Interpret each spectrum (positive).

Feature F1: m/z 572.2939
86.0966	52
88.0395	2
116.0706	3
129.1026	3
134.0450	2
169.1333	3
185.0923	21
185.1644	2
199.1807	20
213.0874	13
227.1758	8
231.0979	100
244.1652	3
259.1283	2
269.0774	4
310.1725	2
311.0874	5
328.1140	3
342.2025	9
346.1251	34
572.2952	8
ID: C25H42N5O10+; most likely C25H41N5O10 as [M+H]+. No structure assigned. Likely class: Polypeptides. Confidence 1.00. RT = 110 s.
Peaks: 86.0966 = C5H12N+; 185.0923 = C8H13N2O3+; 199.1807 = C11H23N2O+; 213.0874 = C9H13N2O4+; 227.1758 = C12H23N2O2+; 231.0979 = C9H15N2O5+; 269.0774 = C11H13N2O6+; 311.0874 = C13H15N2O7+; 342.2025 = C16H28N3O5+; 346.1251 = C13H20N3O8+; 572.2952 = C25H42N5O10+ (precursor)

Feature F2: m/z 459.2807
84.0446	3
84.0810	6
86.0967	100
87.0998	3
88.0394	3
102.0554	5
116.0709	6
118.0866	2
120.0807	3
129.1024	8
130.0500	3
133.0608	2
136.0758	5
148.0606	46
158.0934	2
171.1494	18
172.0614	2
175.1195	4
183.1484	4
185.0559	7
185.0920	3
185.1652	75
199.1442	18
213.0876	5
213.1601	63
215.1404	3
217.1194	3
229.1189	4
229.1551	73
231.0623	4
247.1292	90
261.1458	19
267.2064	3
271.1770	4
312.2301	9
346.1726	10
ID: C21H39N4O7+; most likely C21H38N4O7 as [M+H]+. No structure assigned. Likely class: Polypeptides. Confidence 0.99. RT = 113 s.
Peaks: 84.0810 = C5H10N+; 86.0967 = C5H12N+; 102.0554 = C4H8NO2+; 116.0709 = C5H10NO2+; 129.1024 = C6H13N2O+; 136.0758 = C8H10NO+; 148.0606 = C5H10NO4+; 171.1494 = C9H19N2O+; 185.0559 = C7H9N2O4+; 185.1652 = C10H21N2O+; 199.1442 = C10H19N2O2+; 213.0876 = C9H13N2O4+; 213.1601 = C11H21N2O2+; 229.1189 = C10H17N2O4+; 229.1551 = C11H21N2O3+; 247.1292 = C10H19N2O5+; 261.1458 = C11H21N2O5+

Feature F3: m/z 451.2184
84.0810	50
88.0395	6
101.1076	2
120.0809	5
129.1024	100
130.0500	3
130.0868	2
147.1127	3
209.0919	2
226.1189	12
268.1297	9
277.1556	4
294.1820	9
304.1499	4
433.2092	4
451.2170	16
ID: C21H31N4O7+; most likely C21H30N4O7 as [M+H]+. No structure assigned. Likely class: Polypeptides. Confidence 1.00. RT = 111 s.
Possible structures for C21H30N4O7 [M+H]+ (probability): CC(=O)NC(CC(=O)O)C(=O)NC(CCCCN)C(=O)NC(Cc1ccccc1)C(=O)O (in silico) 0.22; something else 0.78
Peaks: 84.0810 = C5H10N+; 88.0395 = C3H6NO2+; 120.0809 = C8H10N+; 129.1024 = C6H13N2O+; 226.1189 = C10H16N3O3+; 268.1297 = C12H18N3O4+; 294.1820 = C15H24N3O3+; 433.2092 = C21H29N4O6+ loss of H2O; 451.2170 = C21H31N4O7+ (precursor)

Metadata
Organism: Bacillus subtilis
Acquired on: Q Exactive
Study: Bacillus-Fungus interaction IV
Repository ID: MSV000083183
